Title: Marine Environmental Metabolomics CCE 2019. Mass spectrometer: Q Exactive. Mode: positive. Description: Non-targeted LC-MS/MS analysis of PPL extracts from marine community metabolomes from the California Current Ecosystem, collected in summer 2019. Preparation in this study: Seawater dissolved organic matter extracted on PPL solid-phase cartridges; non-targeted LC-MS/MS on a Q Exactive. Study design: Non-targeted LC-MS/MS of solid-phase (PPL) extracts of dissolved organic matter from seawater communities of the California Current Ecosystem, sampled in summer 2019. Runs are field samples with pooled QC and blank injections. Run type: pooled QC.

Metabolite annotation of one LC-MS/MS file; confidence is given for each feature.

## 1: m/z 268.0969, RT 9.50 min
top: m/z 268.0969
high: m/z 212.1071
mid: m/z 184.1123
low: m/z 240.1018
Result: The ion is C16H14NO3+. Likely class: Coumarins and derivatives. Confidence 1.00.
Assigned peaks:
- 184.1123: C13H14N+ (C3O3 lost)
- 212.1071: C14H14NO+ (C2O2 lost)
- 240.1018: C15H14NO2+ (CO lost)
- 268.0969: C16H14NO3+ (precursor)
Candidates, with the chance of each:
- Coumarin 343, O=C(O)c1cc2cc3c4c(c2oc1=O)CCCN4CCC3 as [M+H-H2O]+, p=0.30
- Cc1cc(=O)oc2c1c(=O)n1c3c(cccc23)CCC1 as [M+H]+, p=0.04
- something else, p=0.66

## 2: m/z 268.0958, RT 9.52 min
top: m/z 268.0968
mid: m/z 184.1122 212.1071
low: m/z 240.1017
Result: The ion is C16H14NO3+. Likely class: Coumarins and derivatives. Confidence 1.00.
Assigned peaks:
- 184.1122: C13H14N+ (C3O3 lost)
- 212.1071: C14H14NO+ (C2O2 lost)
- 240.1017: C15H14NO2+ (CO lost)
- 268.0968: C16H14NO3+ (precursor)
Candidates, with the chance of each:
- Coumarin 343, O=C(O)c1cc2cc3c4c(c2oc1=O)CCCN4CCC3 as [M+H-H2O]+, p=0.30
- Cc1cc(=O)oc2c1c(=O)n1c3c(cccc23)CCC1 as [M+H]+, p=0.04
- something else, p=0.66

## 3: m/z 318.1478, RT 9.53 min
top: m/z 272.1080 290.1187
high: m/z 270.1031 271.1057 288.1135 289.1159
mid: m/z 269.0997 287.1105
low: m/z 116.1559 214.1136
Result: No confident match or formula.

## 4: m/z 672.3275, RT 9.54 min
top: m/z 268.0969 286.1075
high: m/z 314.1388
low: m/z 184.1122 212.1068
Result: No annotation.

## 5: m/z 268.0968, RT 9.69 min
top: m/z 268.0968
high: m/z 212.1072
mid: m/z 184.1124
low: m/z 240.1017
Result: The ion is C16H14NO3+. Likely class: Coumarins and derivatives. Confidence 1.00.
Assigned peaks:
- 184.1124: C13H14N+ (C3O3 lost)
- 212.1072: C14H14NO+ (C2O2 lost)
- 240.1017: C15H14NO2+ (CO lost)
- 268.0968: C16H14NO3+ (precursor)
Candidates, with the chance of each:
- Coumarin 343, O=C(O)c1cc2cc3c4c(c2oc1=O)CCCN4CCC3 as [M+H-H2O]+, p=0.30
- Cc1cc(=O)oc2c1c(=O)n1c3c(cccc23)CCC1 as [M+H]+, p=0.04
- something else, p=0.66

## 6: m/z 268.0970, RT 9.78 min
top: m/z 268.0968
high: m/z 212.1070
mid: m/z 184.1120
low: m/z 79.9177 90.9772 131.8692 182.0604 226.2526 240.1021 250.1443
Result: The ion is C16H14NO3+. Likely class: Coumarins and derivatives. Confidence 1.00.
Assigned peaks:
- 184.1120: C13H14N+ (C3O3 lost)
- 212.1070: C14H14NO+ (C2O2 lost)
- 240.1021: C15H14NO2+ (CO lost)
- 268.0968: C16H14NO3+ (precursor)
Candidates, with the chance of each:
- Coumarin 343, O=C(O)c1cc2cc3c4c(c2oc1=O)CCCN4CCC3 as [M+H-H2O]+, p=0.30
- Cc1cc(=O)oc2c1c(=O)n1c3c(cccc23)CCC1 as [M+H]+, p=0.04
- something else, p=0.66

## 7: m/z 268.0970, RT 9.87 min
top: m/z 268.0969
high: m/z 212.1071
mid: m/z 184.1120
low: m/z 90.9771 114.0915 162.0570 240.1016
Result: The ion is C16H14NO3+. Likely class: Coumarins and derivatives. Confidence 1.00.
Assigned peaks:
- 184.1120: C13H14N+ (C3O3 lost)
- 212.1071: C14H14NO+ (C2O2 lost)
- 240.1016: C15H14NO2+ (CO lost)
- 268.0969: C16H14NO3+ (precursor)
Candidates, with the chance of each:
- Coumarin 343, O=C(O)c1cc2cc3c4c(c2oc1=O)CCCN4CCC3 as [M+H-H2O]+, p=0.30
- Cc1cc(=O)oc2c1c(=O)n1c3c(cccc23)CCC1 as [M+H]+, p=0.04
- something else, p=0.66

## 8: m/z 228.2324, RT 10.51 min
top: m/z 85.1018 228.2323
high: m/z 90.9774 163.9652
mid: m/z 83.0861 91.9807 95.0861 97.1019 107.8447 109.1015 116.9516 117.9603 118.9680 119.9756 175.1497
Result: The ion is C14H30NO+. Confidence 0.99.
Assigned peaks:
- 83.0861: C6H11+ (C8H19NO lost)
- 85.1018: C6H13+ (C8H17NO lost)
- 95.0861: C7H11+ (C7H19NO lost)
- 97.1019: C7H13+ (C7H17NO lost)
- 109.1015: C8H13+ (C6H17NO lost)
- 228.2323: C14H30NO+ (precursor)

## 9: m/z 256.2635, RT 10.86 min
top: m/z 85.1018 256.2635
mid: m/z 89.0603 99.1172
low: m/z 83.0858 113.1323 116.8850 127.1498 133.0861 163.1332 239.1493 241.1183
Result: The ion is C16H34NO+. Confidence 0.99.
Assigned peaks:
- 85.1018: C6H13+ (C10H21NO lost)
- 99.1172: C7H15+ (C9H19NO lost)
- 256.2635: C16H34NO+ (precursor)

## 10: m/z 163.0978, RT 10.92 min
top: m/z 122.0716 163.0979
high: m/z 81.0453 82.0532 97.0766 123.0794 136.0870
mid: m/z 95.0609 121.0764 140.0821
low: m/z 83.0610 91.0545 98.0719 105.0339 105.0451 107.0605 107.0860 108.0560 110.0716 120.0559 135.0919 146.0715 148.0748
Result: The ion is C8H11N4+. Confidence 1.00.
Assigned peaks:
- 81.0453: C4H5N2+ (C4H6N2 lost)
- 95.0609: C5H7N2+ (C3H4N2 lost)
- 97.0766: C5H9N2+ (C3H2N2 lost)
- 121.0764: C7H9N2+ (CH2N2 lost)
- 122.0716: C6H8N3+ (C2H3N lost)
- 123.0794: C6H9N3+•
- 136.0870: C7H10N3+ (HCN lost)
- 146.0715: C8H8N3+ (NH3 lost)
- 163.0979: C8H11N4+ (precursor)

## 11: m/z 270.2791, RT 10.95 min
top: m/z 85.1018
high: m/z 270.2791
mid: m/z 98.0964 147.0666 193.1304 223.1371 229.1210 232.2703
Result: The ion is C17H36NO+. Confidence 0.98.
Assigned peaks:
- 85.1018: C6H13+ (C11H23NO lost)
- 98.0964: C6H12N+ (C11H24O lost)
- 270.2791: C17H36NO+ (precursor)

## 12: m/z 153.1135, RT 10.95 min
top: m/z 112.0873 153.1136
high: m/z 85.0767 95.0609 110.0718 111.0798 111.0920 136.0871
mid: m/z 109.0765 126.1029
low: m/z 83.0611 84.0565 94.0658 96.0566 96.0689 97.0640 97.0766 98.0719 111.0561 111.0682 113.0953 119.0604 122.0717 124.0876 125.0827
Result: The ion is C7H13N4+. Confidence 1.00.
Assigned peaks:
- 85.0767: C4H9N2+ (C3H4N2 lost)
- 95.0609: C5H7N2+ (C2H6N2 lost)
- 109.0765: C6H9N2+ (CH4N2 lost)
- 110.0718: C5H8N3+ (C2H5N lost)
- 111.0920: C6H11N2+ (CH2N2 lost)
- 112.0873: C5H10N3+ (C2H3N lost)
- 126.1029: C6H12N3+ (HCN lost)
- 136.0871: C7H10N3+ (NH3 lost)
- 153.1136: C7H13N4+ (precursor)

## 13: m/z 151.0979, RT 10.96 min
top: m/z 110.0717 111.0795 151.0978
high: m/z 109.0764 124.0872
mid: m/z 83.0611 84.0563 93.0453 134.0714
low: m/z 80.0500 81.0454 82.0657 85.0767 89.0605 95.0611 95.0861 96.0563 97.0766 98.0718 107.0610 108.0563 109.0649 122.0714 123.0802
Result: The ion is C7H11N4+. Confidence 0.99.
Assigned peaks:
- 81.0454: C4H5N2+ (C3H6N2 lost)
- 82.0657: C5H8N+ (C2H3N3 lost)
- 83.0611: C4H7N2+ (C3H4N2 lost)
- 84.0563: C3H6N3+ (C4H5N lost)
- 93.0453: C5H5N2+ (C2H6N2 lost)
- 109.0764: C6H9N2+ (CH2N2 lost)
- 110.0717: C5H8N3+ (C2H3N lost)
- 124.0872: C6H10N3+ (HCN lost)
- 134.0714: C7H8N3+ (NH3 lost)
- 151.0978: C7H11N4+ (precursor)

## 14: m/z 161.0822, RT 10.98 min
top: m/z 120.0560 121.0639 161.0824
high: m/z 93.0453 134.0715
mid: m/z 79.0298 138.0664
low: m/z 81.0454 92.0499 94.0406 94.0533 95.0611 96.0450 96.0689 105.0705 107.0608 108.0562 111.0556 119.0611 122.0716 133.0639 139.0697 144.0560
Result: The ion is C8H9N4+. Confidence 1.00.
Assigned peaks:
- 79.0298: C4H3N2+ (C4H6N2 lost)
- 93.0453: C5H5N2+ (C3H4N2 lost)
- 95.0611: C5H7N2+ (C3H2N2 lost)
- 107.0608: C6H7N2+ (C2H2N2 lost)
- 119.0611: C7H7N2+ (CH2N2 lost)
- 120.0560: C6H6N3+ (C2H3N lost)
- 121.0639: C6H7N3+•
- 134.0715: C7H8N3+ (HCN lost)
- 161.0824: C8H9N4+ (precursor)

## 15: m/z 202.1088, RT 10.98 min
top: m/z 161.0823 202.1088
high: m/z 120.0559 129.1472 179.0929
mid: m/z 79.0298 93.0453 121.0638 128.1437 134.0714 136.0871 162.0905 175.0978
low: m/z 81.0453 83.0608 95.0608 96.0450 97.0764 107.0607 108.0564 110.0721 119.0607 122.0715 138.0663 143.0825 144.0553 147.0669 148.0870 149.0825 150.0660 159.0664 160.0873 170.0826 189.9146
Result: The ion is C10H12N5+. Confidence 0.99.
Assigned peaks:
- 79.0298: C4H3N2+ (C6H9N3 lost)
- 93.0453: C5H5N2+ (C5H7N3 lost)
- 120.0559: C6H6N3+ (C4H6N2 lost)
- 134.0714: C7H8N3+ (C3H4N2 lost)
- 136.0871: C7H10N3+ (C3H2N2 lost)
- 161.0823: C8H9N4+ (C2H3N lost)
- 175.0978: C9H11N4+ (HCN lost)
- 202.1088: C10H12N5+ (precursor)

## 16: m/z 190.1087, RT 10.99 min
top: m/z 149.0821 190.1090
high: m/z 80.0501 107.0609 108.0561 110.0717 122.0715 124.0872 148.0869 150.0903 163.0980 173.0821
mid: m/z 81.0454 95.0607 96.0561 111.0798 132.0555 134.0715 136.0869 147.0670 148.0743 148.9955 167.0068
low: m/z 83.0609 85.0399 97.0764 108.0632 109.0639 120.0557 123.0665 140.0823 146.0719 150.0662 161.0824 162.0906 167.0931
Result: The ion is C9H12N5+. Confidence 0.99.
Assigned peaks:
- 80.0501: C5H6N+ (C4H6N4 lost)
- 81.0454: C4H5N2+ (C5H7N3 lost)
- 95.0607: C5H7N2+ (C4H5N3 lost)
- 96.0561: C4H6N3+ (C5H6N2 lost)
- 107.0609: C6H7N2+ (C3H5N3 lost)
- 108.0561: C5H6N3+ (C4H6N2 lost)
- 110.0717: C5H8N3+ (C4H4N2 lost)
- 122.0715: C6H8N3+ (C3H4N2 lost)
- 124.0872: C6H10N3+ (C3H2N2 lost)
- 132.0555: C7H6N3+ (C2H6N2 lost)
- 134.0715: C7H8N3+ (C2H4N2 lost)
- 136.0869: C7H10N3+ (C2H2N2 lost)
- 147.0670: C7H7N4+ (C2H5N lost)
- 148.0869: C8H10N3+ (CH2N2 lost)
- 149.0821: C7H9N4+ (C2H3N lost)
- 150.0903: C7H10N4+•
- 163.0980: C8H11N4+ (HCN lost)
- 173.0821: C9H9N4+ (NH3 lost)
- 190.1090: C9H12N5+ (precursor)

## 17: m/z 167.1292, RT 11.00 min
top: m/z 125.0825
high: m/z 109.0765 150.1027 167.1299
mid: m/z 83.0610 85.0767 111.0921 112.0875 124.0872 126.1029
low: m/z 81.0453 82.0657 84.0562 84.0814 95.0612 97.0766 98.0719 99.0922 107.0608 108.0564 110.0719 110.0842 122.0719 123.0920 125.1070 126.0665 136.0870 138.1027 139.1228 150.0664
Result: Likely formula C8H14N4 ([M+H]+, ion C8H15N4+). Confidence 0.89.
Assigned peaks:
- 83.0610: C4H7N2+ (C4H8N2 lost)
- 85.0767: C4H9N2+ (C4H6N2 lost)
- 109.0765: C6H9N2+ (C2H6N2 lost)
- 111.0921: C6H11N2+ (C2H4N2 lost)
- 112.0875: C5H10N3+ (C3H5N lost)
- 124.0872: C6H10N3+ (C2H5N lost)
- 125.0825: C5H9N4+ (C3H6 lost)
- 126.1029: C6H12N3+ (C2H3N lost)
- 150.1027: C8H12N3+ (NH3 lost)
- 167.1299: C8H15N4+ (precursor)

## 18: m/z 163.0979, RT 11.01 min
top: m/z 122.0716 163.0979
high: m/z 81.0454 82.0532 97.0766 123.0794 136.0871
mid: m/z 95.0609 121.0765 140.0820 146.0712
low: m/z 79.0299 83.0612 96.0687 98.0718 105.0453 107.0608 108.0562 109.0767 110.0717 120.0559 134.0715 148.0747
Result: The ion is C8H11N4+. Confidence 1.00.
Assigned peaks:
- 81.0454: C4H5N2+ (C4H6N2 lost)
- 95.0609: C5H7N2+ (C3H4N2 lost)
- 97.0766: C5H9N2+ (C3H2N2 lost)
- 120.0559: C6H6N3+ (C2H5N lost)
- 121.0765: C7H9N2+ (CH2N2 lost)
- 122.0716: C6H8N3+ (C2H3N lost)
- 123.0794: C6H9N3+•
- 136.0871: C7H10N3+ (HCN lost)
- 146.0712: C8H8N3+ (NH3 lost)
- 163.0979: C8H11N4+ (precursor)
